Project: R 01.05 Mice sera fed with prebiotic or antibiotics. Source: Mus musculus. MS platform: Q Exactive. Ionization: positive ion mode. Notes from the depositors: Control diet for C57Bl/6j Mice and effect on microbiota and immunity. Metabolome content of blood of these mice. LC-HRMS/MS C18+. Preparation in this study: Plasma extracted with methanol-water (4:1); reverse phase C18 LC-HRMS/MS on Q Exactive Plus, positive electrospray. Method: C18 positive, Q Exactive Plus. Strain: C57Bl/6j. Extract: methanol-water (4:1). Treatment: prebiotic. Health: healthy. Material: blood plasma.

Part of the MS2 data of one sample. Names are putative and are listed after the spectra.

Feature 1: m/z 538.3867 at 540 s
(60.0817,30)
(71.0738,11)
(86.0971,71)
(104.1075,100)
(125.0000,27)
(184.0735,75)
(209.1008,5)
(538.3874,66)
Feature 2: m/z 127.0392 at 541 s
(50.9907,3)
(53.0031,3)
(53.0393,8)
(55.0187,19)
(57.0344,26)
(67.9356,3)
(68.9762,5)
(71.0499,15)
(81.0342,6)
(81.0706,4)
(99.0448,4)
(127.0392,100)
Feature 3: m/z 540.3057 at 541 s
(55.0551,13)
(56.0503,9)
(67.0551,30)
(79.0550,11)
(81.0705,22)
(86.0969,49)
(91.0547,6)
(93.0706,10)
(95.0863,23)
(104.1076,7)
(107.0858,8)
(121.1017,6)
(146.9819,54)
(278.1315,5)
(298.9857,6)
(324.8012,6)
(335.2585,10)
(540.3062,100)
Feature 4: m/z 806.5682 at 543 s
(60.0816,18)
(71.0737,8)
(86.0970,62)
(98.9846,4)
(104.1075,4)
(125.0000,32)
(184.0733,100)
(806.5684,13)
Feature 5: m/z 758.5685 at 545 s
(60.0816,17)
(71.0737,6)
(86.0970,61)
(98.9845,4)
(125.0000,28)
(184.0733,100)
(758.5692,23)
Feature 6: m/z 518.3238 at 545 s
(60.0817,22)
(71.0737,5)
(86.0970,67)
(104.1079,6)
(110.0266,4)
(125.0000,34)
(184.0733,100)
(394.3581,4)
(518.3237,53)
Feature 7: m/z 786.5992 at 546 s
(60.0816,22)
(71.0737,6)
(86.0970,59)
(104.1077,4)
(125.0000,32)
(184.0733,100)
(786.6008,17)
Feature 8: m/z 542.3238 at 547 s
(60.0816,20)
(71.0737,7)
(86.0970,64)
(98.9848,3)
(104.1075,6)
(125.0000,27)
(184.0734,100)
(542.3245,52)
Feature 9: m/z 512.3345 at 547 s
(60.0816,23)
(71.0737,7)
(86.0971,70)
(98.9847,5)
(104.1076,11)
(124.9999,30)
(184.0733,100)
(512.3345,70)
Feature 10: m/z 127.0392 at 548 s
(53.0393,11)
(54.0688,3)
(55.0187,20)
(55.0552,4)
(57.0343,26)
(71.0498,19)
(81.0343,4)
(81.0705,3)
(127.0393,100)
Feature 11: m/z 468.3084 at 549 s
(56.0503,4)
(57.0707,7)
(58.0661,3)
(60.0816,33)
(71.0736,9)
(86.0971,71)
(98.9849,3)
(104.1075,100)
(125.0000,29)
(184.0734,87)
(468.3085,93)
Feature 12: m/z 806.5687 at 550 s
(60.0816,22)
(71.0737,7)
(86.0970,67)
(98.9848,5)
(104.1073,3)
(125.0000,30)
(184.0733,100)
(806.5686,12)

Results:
1 (538.3867): lysophosphatidylcholine; LPC 19:0; C27H56NO7P; [M+H]+.
Assigned peaks: 60.0817: C3H10N+; 86.0971: C5H12N+; 104.1075: C5H14NO+; 125.0000: C2H6O4P+; 184.0735: C5H15NO4P+; 538.3874: C27H57NO7P+ (precursor)
2 (127.0392): Composition C6H7O3+; not identified further.
Assigned peaks: 53.0031: C3HO+ loss of C3H6O2; 53.0393: C4H5+ loss of C2H2O3; 55.0187: C3H3O+ loss of C3H4O2; 57.0344: C3H5O+ loss of C3H2O2; 71.0499: C4H7O+ loss of C2O2; 81.0342: C5H5O+ loss of CH2O2; 99.0448: C5H7O2+ loss of CO; 127.0392: C6H7O3+ (precursor)
3 (540.3057): Composition C26H48NNaO7P+; not identified further. Another ion of the same compound would help confirm this.
Assigned peaks: 55.0551: C4H7+; 56.0503: C3H6N+; 67.0551: C5H7+; 79.0550: C6H7+; 81.0705: C6H9+; 86.0969: C5H12N+; 91.0547: C7H7+; 93.0706: C7H9+; 95.0863: C7H11+; 104.1076: C5H14NO+; 107.0858: C8H11+; 121.1017: C9H13+; 146.9819: C2H5NaO4P+; 335.2585: C21H35O3+; 540.3062: C26H48NNaO7P+ (precursor)
4 (806.5682): Lipid PC 38:6 (C46H80NO8P, [M+H]+); chains and positions are not fixed. (p = 0.99).
Assigned peaks: 60.0816: C3H10N+; 86.0970: C5H12N+; 104.1075: C5H14NO+; 125.0000: C2H6O4P+; 184.0733: C5H15NO4P+; 806.5684: C46H81NO8P+ (precursor)
5 (758.5685): [M+H]+ of PC 34:2, C42H80NO8P (rule-based lipid annotation).
Assigned peaks: 60.0816: C3H10N+; 86.0970: C5H12N+; 125.0000: C2H6O4P+; 184.0733: C5H15NO4P+; 758.5692: C42H81NO8P+ (precursor)
6 (518.3238): LPC 18:3, C26H48NO7P, [M+H]+; lysophosphatidylcholine by its class-specific fragments. Double-bond position and branching are not determined.
Assigned peaks: 60.0817: C3H10N+; 86.0970: C5H12N+; 104.1079: C5H14NO+; 125.0000: C2H6O4P+; 184.0733: C5H15NO4P+; 518.3237: C26H49NO7P+ (precursor)
7 (786.5992): PC 36:2, C44H84NO8P, [M+H]+; phosphatidylcholine by its class-specific fragments.
Assigned peaks: 60.0816: C3H10N+; 86.0970: C5H12N+; 125.0000: C2H6O4P+; 184.0733: C5H15NO4P+; 786.6008: C44H85NO8P+ (precursor)
8 (542.3238): lysophosphatidylcholine; LPC 20:5; C28H48NO7P; [M+H]+.
Assigned peaks: 60.0816: C3H10N+; 86.0970: C5H12N+; 104.1075: C5H14NO+; 125.0000: C2H6O4P+; 184.0734: C5H15NO4P+; 542.3245: C28H49NO7P+ (precursor)
9 (512.3345): Composition C24H51NO8P+; not identified further. (p = 0.98).
Assigned peaks: 60.0816: C3H10N+; 86.0971: C5H12N+; 98.9847: H4O4P+; 104.1076: C5H14NO+; 124.9999: C2H6O4P+; 184.0733: C5H15NO4P+; 512.3345: C24H51NO8P+ (precursor)
10 (127.0392): Composition C6H7O3+; not identified further. Class: Pyrans.
Assigned peaks: 53.0393: C4H5+ loss of C2H2O3; 55.0187: C3H3O+ loss of C3H4O2; 55.0552: C4H7+ loss of C2O3; 57.0343: C3H5O+ loss of C3H2O2; 71.0498: C4H7O+ loss of C2O2; 81.0343: C5H5O+ loss of CH2O2; 127.0393: C6H7O3+ (precursor)
11 (468.3084): Level 3: LPC 14:0 | C22H46NO7P | [M+H]+.
Assigned peaks: 56.0503: C3H6N+; 57.0707: C4H9+; 60.0816: C3H10N+; 86.0971: C5H12N+; 104.1075: C5H14NO+; 125.0000: C2H6O4P+; 184.0734: C5H15NO4P+; 468.3085: C22H47NO7P+ (precursor)
12 (806.5687): Lipid: PC 38:6 (C46H80NO8P, [M+H]+).
Assigned peaks: 60.0816: C3H10N+; 86.0970: C5H12N+; 98.9848: H4O4P+; 125.0000: C2H6O4P+; 184.0733: C5H15NO4P+; 806.5686: C46H81NO8P+ (precursor)
